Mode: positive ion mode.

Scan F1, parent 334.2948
{"mz_array": [73.0645, 55.0541], "intensity_array": [1.000, 0.055], "ann": ["C4H9O+", "C4H7+"]}
Result: The ion is C18H40NO4+. RT 15.0 min.

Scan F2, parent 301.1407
{"mz_array": [241.1196, 301.1415, 283.1691], "intensity_array": [1.000, 0.566, 0.047], "ann": ["C14H18NaO2+", "C16H22NaO4+ precursor", ""]}
Result: Likely formula C16H22O4 ([M+Na]+, ion C16H22NaO4+). RT 14.8 min.

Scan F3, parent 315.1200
{"mz_array": [315.1198, 245.0780, 287.1097, 259.0565, 269.1001, 171.0048, 111.0415, 190.0964], "intensity_array": [1.000, 0.252, 0.065, 0.044, 0.039, 0.036, 0.015, 0.013], "ann": ["C16H20NaO5+ precursor", "C12H14NaO4+", "", "C12H12NaO5+", "", "", "C4H8NaO2+", ""]}
Result: Likely formula C16H20O5 ([M+Na]+, ion C16H20NaO5+). Class: Benzene and substituted derivatives. RT 15.8 min.
Structure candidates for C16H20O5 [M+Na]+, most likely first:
- CCCCOC(=O)c1ccccc1C(=O)OCC1(C)CO1 (in silico), p=0.08
- 2-O-butanoyl 1-O-butyl benzene-1,2-dicarboxylate, CCCCOC(=O)c1ccccc1C(=O)OC(=O)CCC, p=0.07
- something else, p=0.85

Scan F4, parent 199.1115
{"mz_array": [199.1115, 184.0880, 171.1165, 157.0647, 193.0646, 129.0695, 187.0541, 143.0856, 156.0930, 157.1006, 171.0789, 169.0638, 128.0606, 184.1222, 174.0450, 165.0676], "intensity_array": [1.000, 0.158, 0.089, 0.074, 0.071, 0.051, 0.049, 0.028, 0.027, 0.024, 0.015, 0.012, 0.010, 0.010, 0.009, 0.009], "ann": ["C14H15O+ precursor", "C13H12O+•", "C13H15+", "C11H9O+", "", "C10H9+", "", "C11H11+", "C12H12+•", "C12H13+", "", "C12H9O+", "", "", "", ""]}
Result: The ion is C14H15O+. RT 15.9 min.

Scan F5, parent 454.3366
{"mz_array": [103.0386, 133.0856, 207.1218, 131.0698, 121.0857, 89.0593, 253.1278, 87.0437, 111.1162, 235.1172, 147.0649, 97.1005, 69.0698, 103.0751, 107.0695, 83.0851, 177.1116, 163.0957, 232.9689, 239.0066, 151.0961, 259.1647, 112.9194, 189.9875, 117.0436, 187.1554, 320.0691], "intensity_array": [1.000, 0.726, 0.638, 0.539, 0.491, 0.459, 0.285, 0.213, 0.190, 0.182, 0.164, 0.147, 0.128, 0.115, 0.114, 0.098, 0.094, 0.068, 0.065, 0.065, 0.061, 0.060, 0.056, 0.053, 0.052, 0.049, 0.048], "ann": ["C4H7O3+", "C6H13O3+", "C9H19O5+", "C6H11O3+", "C5H13O3+", "C4H9O2+", "C10H21O7+", "C4H7O2+", "C8H15+", "C10H19O6+", "C6H11O4+", "C7H13+", "C5H9+", "C5H11O2+", "C4H11O3+", "C6H11+", "C8H17O4+", "C7H15O4+", "", "", "C6H15O4+", "", "", "", "", "", ""]}
Result: Likely formula C22H44O8 ([M+NH4]+, ion C22H48NO8+). RT 14.5 min.
Structure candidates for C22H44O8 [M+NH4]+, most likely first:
- O=C(COCCOCCOCCOCCO)OCCCCCCCCCCCCO (in silico), p=0.14
- something else, p=0.86

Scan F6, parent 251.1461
{"mz_array": [251.1460, 205.1043, 200.1558, 191.0888, 179.0888, 163.0575, 177.0731, 204.0966, 233.1354, 164.0653, 171.1167, 199.1482, 185.1321, 172.1246], "intensity_array": [1.000, 0.940, 0.831, 0.559, 0.556, 0.447, 0.412, 0.351, 0.165, 0.157, 0.068, 0.048, 0.046, 0.041], "ann": ["C15H23OS+ precursor", "C13H17S+", "C15H20+•", "C12H15S+", "C11H15S+", "C10H11S+", "C11H13S+", "C13H16S+•", "C15H21S+", "C10H12S+•", "C13H15+", "C15H19+", "C14H17+", ""]}
Result: Best ion formula, uncertain: C15H23OS+. RT 15.1 min.

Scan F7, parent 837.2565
{"mz_array": [365.1201, 347.1115, 601.1891, 583.1821, 513.1356, 837.2507, 277.0673, 129.0516], "intensity_array": [1.000, 0.183, 0.154, 0.138, 0.130, 0.114, 0.094, 0.074], "ann": ["C16H22NaO8+", "C18H19O7+", "", "C21H36NaO17+", "C24H26NaO11+", "C40H46NaO18+ precursor", "C12H14NaO6+", "C4H10NaO3+"]}
Result: Likely formula C40H46O18 ([M+Na]+, ion C40H46NaO18+). RT 14.7 min.
Structure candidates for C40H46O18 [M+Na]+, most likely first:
- O=C(OCCOCCO)c1ccccc1C(=O)OCCOCCOC(=O)c1ccccc1C(=O)OCCOCCOC(=O)c1ccccc1C(=O)OCCOCCO (in silico), p=0.14
- COCC(O)COC(=O)c1ccccc1C(=O)OCCOCCOC(=O)c1ccccc1C(=O)OCCOCCOC(=O)c1ccccc1C(=O)OCC(O)COC (in silico), p=0.04
- something else, p=0.82

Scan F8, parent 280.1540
{"mz_array": [238.1070, 210.0758, 252.1227, 280.1538], "intensity_array": [1.000, 0.361, 0.192, 0.163], "ann": ["C12H16NO4+", "C10H12NO4+", "C13H18NO4+", "C15H22NO4+ precursor"]}
Result: The ion is C15H22NO4+. RT 14.6 min.

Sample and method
Mass spectrometer: Q Exactive
This injection: run type: blank
Project: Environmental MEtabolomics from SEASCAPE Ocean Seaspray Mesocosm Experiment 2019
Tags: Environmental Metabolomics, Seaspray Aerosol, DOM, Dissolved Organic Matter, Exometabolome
